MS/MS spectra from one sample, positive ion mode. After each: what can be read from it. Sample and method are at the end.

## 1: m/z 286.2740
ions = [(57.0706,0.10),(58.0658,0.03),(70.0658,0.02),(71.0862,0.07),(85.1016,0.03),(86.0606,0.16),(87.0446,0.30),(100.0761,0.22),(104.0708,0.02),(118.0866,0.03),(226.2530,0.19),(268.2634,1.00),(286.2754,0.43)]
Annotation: Ion C17H36NO2+, likely [M+H]+ of C17H35NO2; structure open. (p = 0.89). RT = 4.7 min.
Peak formulas, by exact mass: m/z 57.0706 C4H9+ | m/z 71.0862 C5H11+ | m/z 86.0606 C4H8NO+ | m/z 87.0446 C4H7O2+ | m/z 100.0761 C5H10NO+ | m/z 226.2530 C15H32N+ loss of C2H4O2 | m/z 268.2634 C17H34NO+ loss of H2O | m/z 286.2754 C17H36NO2+ precursor

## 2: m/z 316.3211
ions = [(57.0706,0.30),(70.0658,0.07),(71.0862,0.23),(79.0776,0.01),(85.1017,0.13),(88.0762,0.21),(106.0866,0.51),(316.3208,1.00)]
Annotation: Composition C19H42NO2+; not identified further. (p = 1.00). RT = 4.7 min.
Peak formulas, by exact mass: m/z 57.0706 C4H9+ | m/z 71.0862 C5H11+ | m/z 85.1017 C6H13+ | m/z 316.3208 C19H42NO2+ precursor

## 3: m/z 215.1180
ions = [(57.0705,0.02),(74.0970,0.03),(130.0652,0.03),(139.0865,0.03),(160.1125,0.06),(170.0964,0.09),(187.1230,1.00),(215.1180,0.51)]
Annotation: Composition C13H15N2O+; not identified further. (p = 0.99). RT = 4.7 min.
Peak formulas, by exact mass: m/z 160.1125 C11H14N+ loss of C2HNO | m/z 170.0964 C12H12N+ loss of CH3NO | m/z 187.1230 C12H15N2+ loss of CO | m/z 215.1180 C13H15N2O+ precursor

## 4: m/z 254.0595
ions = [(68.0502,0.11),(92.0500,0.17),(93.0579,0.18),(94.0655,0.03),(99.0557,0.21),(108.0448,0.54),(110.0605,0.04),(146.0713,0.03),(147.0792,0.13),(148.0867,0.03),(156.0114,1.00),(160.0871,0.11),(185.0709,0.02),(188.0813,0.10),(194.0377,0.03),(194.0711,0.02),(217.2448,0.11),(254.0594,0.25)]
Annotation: Ion C10H12N3O3S+, likely [M+H]+ of C10H11N3O3S; structure open. Class: Benzene and substituted derivatives. (p = 1.00). RT = 4.7 min.
Peak formulas, by exact mass: m/z 68.0502 C4H6N+ | m/z 92.0500 C6H6N+ | m/z 93.0579 C6H7N+• | m/z 99.0557 C4H7N2O+ | m/z 108.0448 C6H6NO+ | m/z 147.0792 C8H9N3+• | m/z 156.0114 C6H6NO2S+ loss of C4H6N2O | m/z 160.0871 C9H10N3+ loss of CH2O3S | m/z 188.0813 C10H10N3O+ loss of H2O2S | m/z 254.0594 C10H12N3O3S+ precursor

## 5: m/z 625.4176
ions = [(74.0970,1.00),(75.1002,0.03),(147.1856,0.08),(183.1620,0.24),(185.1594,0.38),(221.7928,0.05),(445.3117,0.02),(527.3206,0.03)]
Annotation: Unknown. RT = 4.7 min

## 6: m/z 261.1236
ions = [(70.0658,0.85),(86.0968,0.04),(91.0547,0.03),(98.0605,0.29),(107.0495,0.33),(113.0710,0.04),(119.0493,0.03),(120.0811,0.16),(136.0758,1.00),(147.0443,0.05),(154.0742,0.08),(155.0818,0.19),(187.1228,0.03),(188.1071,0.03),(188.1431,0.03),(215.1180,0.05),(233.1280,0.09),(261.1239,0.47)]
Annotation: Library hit: cyclo(tyrosyl-prolyl); C14H16N2O3; [M+H]+; O=C1C(Cc2ccc(O)cc2)N=C(O)C2CCCN12. Belongs to Organic acids and derivatives > Carboxylic acids and derivatives. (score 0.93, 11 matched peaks). RT = 4.7 min.
Peak formulas, by exact mass: m/z 70.0658 C4H8N+ pyrrolinium (proline/pyrrolidine immonium) | m/z 98.0605 C5H8NO+ | m/z 107.0495 C7H7O+ hydroxybenzyl | m/z 113.0710 C5H9N2O+ | m/z 119.0493 C8H7O+ | m/z 136.0758 C8H10NO+ tyrosine immonium | m/z 147.0443 C9H7O2+ | m/z 155.0818 C7H11N2O2+ | m/z 188.1071 C12H14NO+ loss of C2H3NO2 | m/z 233.1280 C13H17N2O2+ loss of CO | m/z 261.1239 C14H17N2O3+ precursor

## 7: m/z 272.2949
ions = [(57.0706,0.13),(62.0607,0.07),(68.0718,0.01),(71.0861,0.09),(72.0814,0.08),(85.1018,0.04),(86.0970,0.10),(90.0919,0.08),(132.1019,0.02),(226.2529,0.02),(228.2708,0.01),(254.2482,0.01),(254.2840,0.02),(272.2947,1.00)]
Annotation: Composition C17H38NO+; not identified further. May be an in-source fragment. (p = 1.00). RT = 4.7 min.
Peak formulas, by exact mass: m/z 57.0706 C4H9+ | m/z 62.0607 C2H8NO+ | m/z 71.0861 C5H11+ | m/z 72.0814 C4H10N+ | m/z 85.1018 C6H13+ | m/z 86.0970 C5H12N+ | m/z 90.0919 C4H12NO+ | m/z 226.2529 C15H32N+ loss of C2H6O | m/z 254.2840 C17H36N+ loss of H2O | m/z 272.2947 C17H38NO+ precursor

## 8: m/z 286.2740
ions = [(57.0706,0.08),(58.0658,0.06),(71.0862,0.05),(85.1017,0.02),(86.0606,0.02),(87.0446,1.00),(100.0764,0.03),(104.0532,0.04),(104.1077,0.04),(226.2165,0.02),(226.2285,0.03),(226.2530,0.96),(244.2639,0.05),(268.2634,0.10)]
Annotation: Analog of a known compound (CCCCCCCCCCCCNC(C)(C)C(=O)O); mass difference +14.0157, +CH2. 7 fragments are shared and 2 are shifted. So [M+H]+ of C17H35NO2. The formula is firmer than the structure. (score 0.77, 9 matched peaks). RT = 4.8 min.
Peak formulas, by exact mass: m/z 57.0706 C4H9+ | m/z 58.0658 C3H8N+ | m/z 71.0862 C5H11+ | m/z 85.1017 C6H13+ | m/z 86.0606 C4H8NO+ | m/z 87.0446 C4H7O2+ | m/z 100.0764 C5H10NO+ | m/z 226.2530 C15H32N+ loss of C2H4O2 | m/z 268.2634 C17H34NO+ loss of H2O

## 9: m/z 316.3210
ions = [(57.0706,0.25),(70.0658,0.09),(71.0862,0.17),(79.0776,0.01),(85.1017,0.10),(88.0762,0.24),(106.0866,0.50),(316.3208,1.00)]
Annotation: Composition C19H42NO2+; not identified further. (p = 1.00). RT = 4.8 min.
Peak formulas, by exact mass: m/z 57.0706 C4H9+ | m/z 71.0862 C5H11+ | m/z 85.1017 C6H13+ | m/z 316.3208 C19H42NO2+ precursor

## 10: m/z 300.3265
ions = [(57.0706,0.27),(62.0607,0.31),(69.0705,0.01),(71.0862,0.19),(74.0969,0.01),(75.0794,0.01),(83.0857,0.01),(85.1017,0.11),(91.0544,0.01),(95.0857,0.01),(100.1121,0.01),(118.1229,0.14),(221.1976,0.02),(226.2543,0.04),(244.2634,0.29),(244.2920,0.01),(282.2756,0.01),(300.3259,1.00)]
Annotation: Ion C19H42NO+, likely [M+H]+ of C19H41NO; structure open. Class: Organonitrogen compounds. (p = 0.95). RT = 4.8 min.
Peak formulas, by exact mass: m/z 57.0706 C4H9+ | m/z 62.0607 C2H8NO+ | m/z 69.0705 C5H9+ | m/z 71.0862 C5H11+ | m/z 85.1017 C6H13+ | m/z 100.1121 C6H14N+ | m/z 118.1229 C6H16NO+ | m/z 226.2543 C15H32N+ loss of C4H10O | m/z 244.2634 C15H34NO+ loss of C4H8 | m/z 300.3259 C19H42NO+ precursor

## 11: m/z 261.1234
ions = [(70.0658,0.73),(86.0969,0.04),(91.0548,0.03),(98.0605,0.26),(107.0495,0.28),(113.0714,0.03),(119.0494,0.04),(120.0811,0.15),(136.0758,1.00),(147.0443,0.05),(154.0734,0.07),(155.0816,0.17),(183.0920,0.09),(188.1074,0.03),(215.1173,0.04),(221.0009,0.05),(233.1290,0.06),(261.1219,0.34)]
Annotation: Neutral formula C14H16N2O3 ([M+H]+); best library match cyclo(tyrosyl-prolyl), SMILES O=C1C(Cc2ccc(O)cc2)N=C(O)C2CCCN12. Class: Organic acids and derivatives > Carboxylic acids and derivatives. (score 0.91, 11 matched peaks). RT = 4.8 min.
Peak formulas, by exact mass: m/z 70.0658 C4H8N+ pyrrolinium (proline/pyrrolidine immonium) | m/z 98.0605 C5H8NO+ | m/z 107.0495 C7H7O+ hydroxybenzyl | m/z 113.0714 C5H9N2O+ | m/z 119.0494 C8H7O+ | m/z 136.0758 C8H10NO+ tyrosine immonium | m/z 147.0443 C9H7O2+ | m/z 155.0816 C7H11N2O2+ | m/z 188.1074 C12H14NO+ loss of C2H3NO2 | m/z 233.1290 C13H17N2O2+ loss of CO | m/z 261.1219 C14H17N2O3+ precursor

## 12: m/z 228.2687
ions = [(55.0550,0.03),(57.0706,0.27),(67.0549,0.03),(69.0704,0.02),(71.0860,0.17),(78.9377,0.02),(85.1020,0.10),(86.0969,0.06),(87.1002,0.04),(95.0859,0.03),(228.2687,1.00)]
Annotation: Composition C15H34N+; not identified further. Class: Organonitrogen compounds. (p = 1.00). RT = 4.8 min.
Peak formulas, by exact mass: m/z 55.0550 C4H7+ | m/z 57.0706 C4H9+ | m/z 69.0704 C5H9+ | m/z 71.0860 C5H11+ | m/z 85.1020 C6H13+ | m/z 86.0969 C5H12N+ | m/z 228.2687 C15H34N+ precursor

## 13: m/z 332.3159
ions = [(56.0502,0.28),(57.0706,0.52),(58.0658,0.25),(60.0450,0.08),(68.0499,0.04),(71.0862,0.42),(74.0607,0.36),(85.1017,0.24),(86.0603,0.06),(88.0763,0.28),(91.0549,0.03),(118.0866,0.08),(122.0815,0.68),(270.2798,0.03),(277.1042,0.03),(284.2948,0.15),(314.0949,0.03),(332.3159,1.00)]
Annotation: Composition C19H42NO3+; not identified further. Class: Organonitrogen compounds. (p = 0.95). RT = 4.8 min.
Peak formulas, by exact mass: m/z 56.0502 C3H6N+ | m/z 57.0706 C4H9+ | m/z 58.0658 C3H8N+ | m/z 60.0450 C2H6NO+ | m/z 68.0499 C4H6N+ | m/z 71.0862 C5H11+ | m/z 74.0607 C3H8NO+ | m/z 85.1017 C6H13+ | m/z 86.0603 C4H8NO+ | m/z 88.0763 C4H10NO+ | m/z 91.0549 C7H7+ | m/z 118.0866 C5H12NO2+ | m/z 122.0815 C4H12NO3+ | m/z 270.2798 C17H36NO+ loss of C2H6O2 | m/z 284.2948 C18H38NO+ loss of CH4O2 | m/z 332.3159 C19H42NO3+ precursor
Structure candidates for C19H42NO3 [M]+, most likely first: CCCCCCCCCCCCCCC[N+](O)(CCO)CCO (in silico), p=0.15 | something else, p=0.85

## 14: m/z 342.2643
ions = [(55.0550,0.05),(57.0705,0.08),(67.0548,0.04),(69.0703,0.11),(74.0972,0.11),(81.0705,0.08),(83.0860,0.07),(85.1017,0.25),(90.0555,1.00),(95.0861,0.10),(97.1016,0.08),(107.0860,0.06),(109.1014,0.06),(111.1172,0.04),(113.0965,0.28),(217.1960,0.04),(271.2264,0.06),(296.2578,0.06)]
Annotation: Composition C19H36NO4+; not identified further. Class: Carboxylic acids and derivatives. (p = 1.00). RT = 4.8 min.
Peak formulas, by exact mass: m/z 55.0550 C4H7+ | m/z 57.0705 C4H9+ | m/z 67.0548 C5H7+ | m/z 69.0703 C5H9+ | m/z 74.0972 C4H12N+ | m/z 81.0705 C6H9+ | m/z 83.0860 C6H11+ | m/z 85.1017 C6H13+ | m/z 90.0555 C3H8NO2+ | m/z 95.0861 C7H11+ | m/z 97.1016 C7H13+ | m/z 107.0860 C8H11+ | m/z 109.1014 C8H13+ | m/z 113.0965 C7H13O+ | m/z 271.2264 C16H31O3+ loss of C3H5NO

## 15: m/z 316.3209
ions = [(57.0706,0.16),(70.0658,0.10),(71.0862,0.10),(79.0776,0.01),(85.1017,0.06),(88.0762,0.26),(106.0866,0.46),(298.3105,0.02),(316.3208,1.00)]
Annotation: Composition C19H42NO2+; not identified further. (p = 1.00). RT = 4.8 min.
Peak formulas, by exact mass: m/z 57.0706 C4H9+ | m/z 71.0862 C5H11+ | m/z 85.1017 C6H13+ | m/z 316.3208 C19H42NO2+ precursor

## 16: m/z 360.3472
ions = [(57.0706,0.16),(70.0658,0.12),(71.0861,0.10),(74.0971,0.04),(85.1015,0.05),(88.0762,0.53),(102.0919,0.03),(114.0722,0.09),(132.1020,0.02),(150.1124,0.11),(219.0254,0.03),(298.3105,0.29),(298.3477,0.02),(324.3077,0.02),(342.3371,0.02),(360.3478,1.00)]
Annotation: Tentative composition C21H46NO3+. (p = 0.82). RT = 4.9 min.
Peak formulas, by exact mass: m/z 57.0706 C4H9+ | m/z 70.0658 C4H8N+ | m/z 71.0861 C5H11+ | m/z 74.0971 C4H12N+ | m/z 85.1015 C6H13+ | m/z 88.0762 C4H10NO+ | m/z 102.0919 C5H12NO+ | m/z 132.1020 C6H14NO2+ | m/z 150.1124 C6H16NO3+ | m/z 298.3105 C19H40NO+ loss of C2H6O2 | m/z 342.3371 C21H44NO2+ loss of H2O | m/z 360.3478 C21H46NO3+ precursor

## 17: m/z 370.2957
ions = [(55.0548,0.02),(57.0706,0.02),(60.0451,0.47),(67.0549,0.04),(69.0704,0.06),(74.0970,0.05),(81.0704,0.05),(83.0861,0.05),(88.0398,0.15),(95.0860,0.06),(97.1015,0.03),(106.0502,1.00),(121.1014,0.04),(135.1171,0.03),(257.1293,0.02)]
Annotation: Composition C21H40NO4+; not identified further. Class: Carboxylic acids and derivatives. (p = 1.00). RT = 4.9 min.
Peak formulas, by exact mass: m/z 60.0451 C2H6NO+ | m/z 69.0704 C5H9+ | m/z 74.0970 C4H12N+ | m/z 81.0704 C6H9+ | m/z 83.0861 C6H11+ | m/z 88.0398 C3H6NO2+ | m/z 95.0860 C7H11+ | m/z 106.0502 C3H8NO3+

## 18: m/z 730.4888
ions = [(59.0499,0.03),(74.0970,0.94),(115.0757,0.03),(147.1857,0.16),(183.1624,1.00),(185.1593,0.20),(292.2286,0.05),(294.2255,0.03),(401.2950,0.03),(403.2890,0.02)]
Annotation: Not annotated. RT = 4.9 min

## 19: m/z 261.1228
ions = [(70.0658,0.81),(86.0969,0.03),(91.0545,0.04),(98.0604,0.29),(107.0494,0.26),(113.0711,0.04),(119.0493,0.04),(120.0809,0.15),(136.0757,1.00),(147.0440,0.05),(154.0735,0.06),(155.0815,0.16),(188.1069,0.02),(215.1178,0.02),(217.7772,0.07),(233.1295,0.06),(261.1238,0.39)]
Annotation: [M+H]+, C14H16N2O3, O=C1C(Cc2ccc(O)cc2)N=C(O)C2CCCN12, cyclo(tyrosyl-prolyl) [level 2]. Compound class: Organic acids and derivatives / Carboxylic acids and derivatives. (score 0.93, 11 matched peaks). RT = 4.9 min.
Peak formulas, by exact mass: m/z 70.0658 C4H8N+ pyrrolinium (proline/pyrrolidine immonium) | m/z 98.0604 C5H8NO+ | m/z 107.0494 C7H7O+ hydroxybenzyl | m/z 113.0711 C5H9N2O+ | m/z 119.0493 C8H7O+ | m/z 136.0757 C8H10NO+ tyrosine immonium | m/z 147.0440 C9H7O2+ | m/z 155.0815 C7H11N2O2+ | m/z 188.1069 C12H14NO+ loss of C2H3NO2 | m/z 233.1295 C13H17N2O2+ loss of CO | m/z 261.1238 C14H17N2O3+ precursor

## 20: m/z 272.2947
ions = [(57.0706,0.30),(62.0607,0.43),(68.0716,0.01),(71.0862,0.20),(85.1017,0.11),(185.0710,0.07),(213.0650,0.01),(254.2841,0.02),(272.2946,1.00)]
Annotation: Ion C17H38NO+, likely [M+H]+ of C17H37NO; structure open. (p = 0.99). RT = 4.9 min.
Peak formulas, by exact mass: m/z 57.0706 C4H9+ | m/z 62.0607 C2H8NO+ | m/z 71.0862 C5H11+ | m/z 85.1017 C6H13+ | m/z 254.2841 C17H36N+ loss of H2O | m/z 272.2946 C17H38NO+ precursor
Structure candidates for C17H37NO [M+H]+, most likely first: CCCCCCCCCCCCCC(C)NCCO (in silico), p=0.12 | 2-pentadecoxyethanamine, CCCCCCCCCCCCCCCOCCN, p=0.10 | something else, p=0.78

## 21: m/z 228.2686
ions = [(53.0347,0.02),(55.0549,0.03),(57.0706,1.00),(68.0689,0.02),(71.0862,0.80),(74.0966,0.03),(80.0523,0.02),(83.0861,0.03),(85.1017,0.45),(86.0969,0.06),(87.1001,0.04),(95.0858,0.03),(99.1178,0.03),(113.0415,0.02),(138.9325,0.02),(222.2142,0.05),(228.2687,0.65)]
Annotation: Composition C15H34N+; not identified further. Class: Organonitrogen compounds. (p = 1.00). RT = 4.9 min.
Peak formulas, by exact mass: m/z 57.0706 C4H9+ | m/z 71.0862 C5H11+ | m/z 85.1017 C6H13+ | m/z 86.0969 C5H12N+ | m/z 228.2687 C15H34N+ precursor

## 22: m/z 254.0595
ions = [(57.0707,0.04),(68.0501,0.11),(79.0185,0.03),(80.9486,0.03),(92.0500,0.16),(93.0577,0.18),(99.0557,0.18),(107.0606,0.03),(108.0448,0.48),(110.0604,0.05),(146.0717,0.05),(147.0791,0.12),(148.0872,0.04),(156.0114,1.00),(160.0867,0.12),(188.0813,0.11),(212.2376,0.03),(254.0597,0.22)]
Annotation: Ion C10H12N3O3S+, likely [M+H]+ of C10H11N3O3S; structure open. Class: Benzene and substituted derivatives. (p = 1.00). RT = 4.9 min.
Peak formulas, by exact mass: m/z 68.0501 C4H6N+ | m/z 92.0500 C6H6N+ | m/z 93.0577 C6H7N+• | m/z 99.0557 C4H7N2O+ | m/z 108.0448 C6H6NO+ | m/z 110.0604 C6H8NO+ | m/z 146.0717 C8H8N3+ | m/z 147.0791 C8H9N3+• | m/z 156.0114 C6H6NO2S+ loss of C4H6N2O | m/z 160.0867 C9H10N3+ loss of CH2O3S | m/z 188.0813 C10H10N3O+ loss of H2O2S | m/z 254.0597 C10H12N3O3S+ precursor

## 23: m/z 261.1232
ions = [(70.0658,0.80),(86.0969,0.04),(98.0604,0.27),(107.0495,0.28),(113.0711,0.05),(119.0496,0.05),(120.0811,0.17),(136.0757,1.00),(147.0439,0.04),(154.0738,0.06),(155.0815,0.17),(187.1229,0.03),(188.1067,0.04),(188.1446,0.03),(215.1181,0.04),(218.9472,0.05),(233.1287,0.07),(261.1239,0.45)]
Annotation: [M+H]+, C14H16N2O3, c1cc(O)ccc1CC1N=C(O)C2CCCN2C1=O, cyclo(tyrosyl-prolyl) [level 2]. Compound class: Carboxylic acids and derivatives. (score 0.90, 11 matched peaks). RT = 5.0 min.
Peak formulas, by exact mass: m/z 70.0658 C4H8N+ pyrrolinium (proline/pyrrolidine immonium) | m/z 98.0604 C5H8NO+ | m/z 107.0495 C7H7O+ hydroxybenzyl | m/z 113.0711 C5H9N2O+ | m/z 119.0496 C8H7O+ | m/z 136.0757 C8H10NO+ tyrosine immonium | m/z 147.0439 C9H7O2+ | m/z 155.0815 C7H11N2O2+ | m/z 188.1067 C12H14NO+ loss of C2H3NO2 | m/z 233.1287 C13H17N2O2+ loss of CO | m/z 261.1239 C14H17N2O3+ precursor

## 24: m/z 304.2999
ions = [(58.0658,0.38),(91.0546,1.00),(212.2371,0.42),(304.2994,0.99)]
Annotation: Benzododecinium, CCCCCCCCCCCC[N+](C)(C)Cc1ccccc1 or a close isomer (C21H38N, [M]+). Class: Benzene and substituted derivatives. (p = 0.97). RT = 5.0 min.
Peak formulas, by exact mass: m/z 58.0658 C3H8N+ | m/z 91.0546 C7H7+ | m/z 212.2371 C14H30N+ loss of C7H8 | m/z 304.2994 C21H38N+ precursor
Structure candidates for C21H38N [M]+, most likely first: Benzododecinium, CCCCCCCCCCCC[N+](C)(C)Cc1ccccc1, p=0.97 | something else, p=0.03

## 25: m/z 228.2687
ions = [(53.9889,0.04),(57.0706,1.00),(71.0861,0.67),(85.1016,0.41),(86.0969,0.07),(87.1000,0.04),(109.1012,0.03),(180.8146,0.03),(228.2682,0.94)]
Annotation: Composition C15H34N+; not identified further. Class: Organonitrogen compounds. (p = 1.00). RT = 5.0 min.
Peak formulas, by exact mass: m/z 57.0706 C4H9+ | m/z 71.0861 C5H11+ | m/z 85.1016 C6H13+ | m/z 86.0969 C5H12N+ | m/z 228.2682 C15H34N+ precursor

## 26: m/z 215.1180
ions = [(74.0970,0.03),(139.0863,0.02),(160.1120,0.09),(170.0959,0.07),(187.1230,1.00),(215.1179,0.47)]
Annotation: Composition C13H15N2O+; not identified further. (p = 0.99). RT = 5.0 min.
Peak formulas, by exact mass: m/z 160.1120 C11H14N+ loss of C2HNO | m/z 170.0959 C12H12N+ loss of CH3NO | m/z 187.1230 C12H15N2+ loss of CO | m/z 215.1179 C13H15N2O+ precursor

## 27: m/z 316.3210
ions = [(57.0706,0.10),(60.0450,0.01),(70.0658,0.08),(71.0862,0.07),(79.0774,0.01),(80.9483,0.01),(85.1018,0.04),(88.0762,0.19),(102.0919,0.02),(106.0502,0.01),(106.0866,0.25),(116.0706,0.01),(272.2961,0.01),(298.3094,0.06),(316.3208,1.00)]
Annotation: Composition C19H42NO2+; not identified further. (p = 1.00). RT = 5.0 min.
Peak formulas, by exact mass: m/z 57.0706 C4H9+ | m/z 71.0862 C5H11+ | m/z 85.1018 C6H13+ | m/z 316.3208 C19H42NO2+ precursor

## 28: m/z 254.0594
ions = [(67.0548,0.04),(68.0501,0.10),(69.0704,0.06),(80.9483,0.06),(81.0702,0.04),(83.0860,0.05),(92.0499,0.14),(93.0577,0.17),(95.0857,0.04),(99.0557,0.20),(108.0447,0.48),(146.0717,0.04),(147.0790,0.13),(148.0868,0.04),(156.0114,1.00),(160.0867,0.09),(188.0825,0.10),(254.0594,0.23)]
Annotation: Ion C10H12N3O3S+, likely [M+H]+ of C10H11N3O3S; structure open. Class: Benzene and substituted derivatives. (p = 0.99). RT = 5.0 min.
Peak formulas, by exact mass: m/z 68.0501 C4H6N+ | m/z 69.0704 C5H9+ | m/z 92.0499 C6H6N+ | m/z 93.0577 C6H7N+• | m/z 95.0857 C7H11+ | m/z 99.0557 C4H7N2O+ | m/z 108.0447 C6H6NO+ | m/z 146.0717 C8H8N3+ | m/z 147.0790 C8H9N3+• | m/z 148.0868 C8H10N3+ | m/z 156.0114 C6H6NO2S+ loss of C4H6N2O | m/z 160.0867 C9H10N3+ loss of CH2O3S | m/z 188.0825 C10H10N3O+ loss of H2O2S | m/z 254.0594 C10H12N3O3S+ precursor

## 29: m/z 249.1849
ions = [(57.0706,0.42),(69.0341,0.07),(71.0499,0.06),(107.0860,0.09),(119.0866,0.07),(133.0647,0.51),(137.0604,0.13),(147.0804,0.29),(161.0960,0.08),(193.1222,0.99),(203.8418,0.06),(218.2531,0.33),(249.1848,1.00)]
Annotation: Ion C16H25O2+, likely [M+H]+ of C16H24O2; structure open. (p = 0.94). RT = 5.1 min.
Peak formulas, by exact mass: m/z 57.0706 C4H9+ | m/z 69.0341 C4H5O+ | m/z 71.0499 C4H7O+ | m/z 107.0860 C8H11+ | m/z 119.0866 C9H11+ | m/z 133.0647 C9H9O+ | m/z 137.0604 C8H9O2+ | m/z 147.0804 C10H11O+ | m/z 161.0960 C11H13O+ loss of C5H12O | m/z 193.1222 C12H17O2+ loss of C4H8 | m/z 249.1848 C16H25O2+ precursor
Structure candidates for C16H24O2 [M+H]+, most likely first: 3',5'-Bis(tert-butyl)-4'-hydroxyacetophenone, CC(=O)c1cc(C(C)(C)C)c(O)c(C(C)(C)C)c1, p=0.41 | 1-(3,5-dibutyl-4-hydroxyphenyl)ethanone, CCCCc1cc(C(C)=O)cc(CCCC)c1O, p=0.03 | something else, p=0.56

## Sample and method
Species: Bacillus subtilis
Study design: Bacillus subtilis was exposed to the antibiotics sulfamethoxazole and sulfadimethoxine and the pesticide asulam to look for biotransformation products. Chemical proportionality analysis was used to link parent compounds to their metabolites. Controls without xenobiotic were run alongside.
Treatment: sulfamethoxazole
Dataset: ChemProp2-Xenobiotic Metabolism
Keywords: xenobiotic, sulfamethoxazole, sulfadimethoxine, asulam
